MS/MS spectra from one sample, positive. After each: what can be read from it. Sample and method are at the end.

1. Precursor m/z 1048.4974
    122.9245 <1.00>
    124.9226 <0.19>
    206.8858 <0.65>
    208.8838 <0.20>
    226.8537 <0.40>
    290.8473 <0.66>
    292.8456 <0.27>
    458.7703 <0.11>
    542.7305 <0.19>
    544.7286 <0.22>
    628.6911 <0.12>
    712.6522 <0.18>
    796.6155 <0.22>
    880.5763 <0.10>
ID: No annotation. Collision energy 30.

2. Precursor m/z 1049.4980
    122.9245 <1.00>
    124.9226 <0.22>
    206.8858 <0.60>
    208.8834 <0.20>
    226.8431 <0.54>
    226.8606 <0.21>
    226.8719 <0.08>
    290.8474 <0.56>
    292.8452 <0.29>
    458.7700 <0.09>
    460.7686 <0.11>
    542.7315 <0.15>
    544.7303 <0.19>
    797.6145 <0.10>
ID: No confident match or formula. Collision energy 30.

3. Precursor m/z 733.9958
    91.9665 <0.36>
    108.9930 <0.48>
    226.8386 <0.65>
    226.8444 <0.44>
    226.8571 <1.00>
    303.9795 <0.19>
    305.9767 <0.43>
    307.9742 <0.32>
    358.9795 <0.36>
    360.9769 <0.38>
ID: No annotation. Collision energy 30.

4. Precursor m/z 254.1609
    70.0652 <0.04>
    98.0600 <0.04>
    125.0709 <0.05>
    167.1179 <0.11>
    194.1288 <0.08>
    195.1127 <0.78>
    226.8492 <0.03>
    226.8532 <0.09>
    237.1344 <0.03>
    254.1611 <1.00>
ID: The ion is C11H20N5O2+. Estimated probability 1.00. Collision energy 30.
Fragment ions: 70.0652 = C4H8N+ (C7H12N4O2 lost); 98.0600 = C5H8NO+ (C6H12N4O lost); 125.0709 = C6H9N2O+ (C5H11N3O lost); 167.1179 = C9H15N2O+ (C2H5N3O lost); 194.1288 = C10H16N3O+ (CH4N2O lost); 195.1127 = C10H15N2O2+ (CH5N3 lost); 254.1611 = precursor

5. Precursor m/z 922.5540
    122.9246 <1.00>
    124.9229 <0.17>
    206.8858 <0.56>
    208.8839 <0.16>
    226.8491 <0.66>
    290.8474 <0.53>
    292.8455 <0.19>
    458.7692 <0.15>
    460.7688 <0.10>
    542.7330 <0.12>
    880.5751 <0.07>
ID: Unassigned. Collision energy 30.

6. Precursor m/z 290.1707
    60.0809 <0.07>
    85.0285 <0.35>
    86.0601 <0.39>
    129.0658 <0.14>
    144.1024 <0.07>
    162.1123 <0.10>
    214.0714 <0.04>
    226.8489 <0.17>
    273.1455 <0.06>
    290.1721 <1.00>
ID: Likely formula C12H23N3O5 ([M+H]+, ion C12H24N3O5+). Estimated probability 0.93. Collision energy 30.
Fragment ions: 60.0809 = C3H10N+; 85.0285 = C4H5O2+; 86.0601 = C4H8NO+; 129.0658 = C5H9N2O2+ (C7H15NO3 lost); 144.1024 = C7H14NO2+ (C5H10N2O3 lost); 162.1123 = C7H16NO3+ (C5H8N2O2 lost); 290.1721 = precursor
Chance of each structure: C[N+](C)(C)CC(CC(=O)[O-])OC(=O)CCCNC(N)=O as [M+H]+ (in silico), p=0.15; C[N+](C)(C)CC(CC(=O)O)OC(=O)C(N)CCC(N)=O as [M+H]+, p=0.04; something else, p=0.81

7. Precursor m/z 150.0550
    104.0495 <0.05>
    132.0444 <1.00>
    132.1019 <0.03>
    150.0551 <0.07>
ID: The ion is C8H8NO2+. Estimated probability 1.00. Collision energy 30.
Fragment ions: 104.0495 = C7H6N+ (CH2O2 lost); 132.0444 = C8H6NO+ (H2O lost); 150.0551 = precursor

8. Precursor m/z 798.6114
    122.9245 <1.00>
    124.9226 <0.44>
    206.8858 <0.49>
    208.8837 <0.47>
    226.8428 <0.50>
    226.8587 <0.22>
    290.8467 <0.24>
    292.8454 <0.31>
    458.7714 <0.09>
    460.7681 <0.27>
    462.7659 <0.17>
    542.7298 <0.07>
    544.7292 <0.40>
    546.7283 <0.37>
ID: No confident match or formula. Collision energy 30.

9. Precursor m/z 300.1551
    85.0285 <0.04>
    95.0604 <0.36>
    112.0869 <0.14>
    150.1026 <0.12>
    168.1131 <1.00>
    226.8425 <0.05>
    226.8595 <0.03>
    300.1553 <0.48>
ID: Likely formula C13H21N3O5 ([M+H]+, ion C13H22N3O5+). Estimated probability 0.92. Collision energy 30.
Fragment ions: 95.0604 = C5H7N2+; 112.0869 = C5H10N3+ (C8H12O5 lost); 150.1026 = C8H12N3+ (C5H10O5 lost); 168.1131 = C8H14N3O+ (C5H8O4 lost); 300.1553 = precursor
Chance of each structure for C13H21N3O5 [M+H]+: CCC(=O)NCCc1cn(C2OC(CO)C(O)C2O)cn1, p=0.35; something else, p=0.65

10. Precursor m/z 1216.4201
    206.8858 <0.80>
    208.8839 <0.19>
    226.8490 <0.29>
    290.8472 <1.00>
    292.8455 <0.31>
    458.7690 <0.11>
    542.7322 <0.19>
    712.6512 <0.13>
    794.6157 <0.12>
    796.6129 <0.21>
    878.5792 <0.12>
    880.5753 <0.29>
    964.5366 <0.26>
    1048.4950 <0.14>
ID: Unknown. Collision energy 30.

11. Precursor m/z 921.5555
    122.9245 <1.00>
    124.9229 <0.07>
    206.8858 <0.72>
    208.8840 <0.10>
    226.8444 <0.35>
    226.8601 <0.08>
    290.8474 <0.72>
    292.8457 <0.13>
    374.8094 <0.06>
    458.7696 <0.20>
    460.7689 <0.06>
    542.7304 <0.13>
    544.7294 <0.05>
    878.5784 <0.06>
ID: Unassigned. Collision energy 30.

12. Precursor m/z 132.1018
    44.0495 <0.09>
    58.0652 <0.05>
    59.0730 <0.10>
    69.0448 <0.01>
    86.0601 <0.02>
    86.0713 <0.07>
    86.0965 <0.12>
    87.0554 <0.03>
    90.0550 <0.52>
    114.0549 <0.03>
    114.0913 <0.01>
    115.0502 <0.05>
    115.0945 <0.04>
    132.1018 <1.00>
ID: The ion is C6H14NO2+. Estimated probability 1.00. Collision energy 30.
Fragment ions: 44.0495 = C2H6N+ (C4H8O2 lost); 58.0652 = C3H8N+ (C3H6O2 lost); 86.0965 = C5H12N+ (CH2O2 lost); 90.0550 = C3H8NO2+ (C3H6 lost); 132.1018 = precursor

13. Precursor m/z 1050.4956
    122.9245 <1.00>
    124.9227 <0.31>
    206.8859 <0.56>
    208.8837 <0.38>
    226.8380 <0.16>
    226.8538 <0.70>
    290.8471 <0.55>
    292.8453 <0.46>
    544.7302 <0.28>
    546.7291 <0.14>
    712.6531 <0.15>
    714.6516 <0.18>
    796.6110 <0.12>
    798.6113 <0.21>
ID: Not annotated. Collision energy 30.

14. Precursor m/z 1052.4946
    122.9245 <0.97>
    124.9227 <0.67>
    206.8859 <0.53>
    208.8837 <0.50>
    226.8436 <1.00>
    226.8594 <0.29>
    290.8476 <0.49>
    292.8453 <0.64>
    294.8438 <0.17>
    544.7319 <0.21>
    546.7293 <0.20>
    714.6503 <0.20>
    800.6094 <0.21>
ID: No confident match or formula. Collision energy 30.

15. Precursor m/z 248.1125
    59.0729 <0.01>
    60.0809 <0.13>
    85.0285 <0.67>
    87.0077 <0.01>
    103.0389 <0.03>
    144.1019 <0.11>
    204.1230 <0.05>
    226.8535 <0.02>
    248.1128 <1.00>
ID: Neutral formula C10H17NO6 ([M+H]+); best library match Malonylcarnitine, SMILES C[N+](C)(C)CC(CC(=O)[O-])OC(=O)CC(=O)O. Lipid shorthand: CAR 3:1;O2. No standard was run, so an isomer is possible. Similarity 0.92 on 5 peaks. Collision energy 30.
Fragment ions: 60.0809 = C3H10N+ protonated trimethylamine; 85.0285 = C4H5O2+ acylcarnitine marker; 144.1019 = C7H14NO2+ from *C(CC(=O)[O-])C[N+](C)(C)C; 204.1230 = C9H18NO4+ (CO2 lost); 248.1128 = precursor

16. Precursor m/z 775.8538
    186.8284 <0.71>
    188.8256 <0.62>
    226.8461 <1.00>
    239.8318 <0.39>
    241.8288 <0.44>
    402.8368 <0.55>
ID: No confident match or formula. Collision energy 30.

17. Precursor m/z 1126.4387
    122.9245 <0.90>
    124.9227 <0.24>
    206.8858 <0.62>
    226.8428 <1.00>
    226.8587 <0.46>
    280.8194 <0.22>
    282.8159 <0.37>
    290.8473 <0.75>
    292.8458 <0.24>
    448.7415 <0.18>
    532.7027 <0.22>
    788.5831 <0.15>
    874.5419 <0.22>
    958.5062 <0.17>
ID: Unknown. Collision energy 30.

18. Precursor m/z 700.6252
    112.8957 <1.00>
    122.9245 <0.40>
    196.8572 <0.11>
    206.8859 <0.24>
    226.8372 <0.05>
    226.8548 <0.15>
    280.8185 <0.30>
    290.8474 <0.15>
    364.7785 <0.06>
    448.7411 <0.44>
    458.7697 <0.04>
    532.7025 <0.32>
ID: Unassigned. Collision energy 30.

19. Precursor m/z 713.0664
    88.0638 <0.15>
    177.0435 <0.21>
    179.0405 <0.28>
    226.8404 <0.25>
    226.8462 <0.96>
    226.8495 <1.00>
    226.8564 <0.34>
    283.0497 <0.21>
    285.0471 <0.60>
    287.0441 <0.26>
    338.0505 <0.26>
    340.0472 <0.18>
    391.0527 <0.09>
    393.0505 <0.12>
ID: No confident match or formula. Collision energy 30.

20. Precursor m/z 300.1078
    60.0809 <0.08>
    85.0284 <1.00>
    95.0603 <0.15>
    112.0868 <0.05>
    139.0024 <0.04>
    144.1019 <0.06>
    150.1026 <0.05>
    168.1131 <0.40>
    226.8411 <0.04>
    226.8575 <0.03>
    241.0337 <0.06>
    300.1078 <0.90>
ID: The ion is C13H18NO7+. Estimated probability 1.00. Collision energy 30.
Fragment ions: 60.0809 = C3H10N+; 85.0284 = C4H5O2+; 144.1019 = C7H14NO2+ (C6H4O5 lost); 241.0337 = C10H9O7+ (C3H9N lost); 300.1078 = precursor
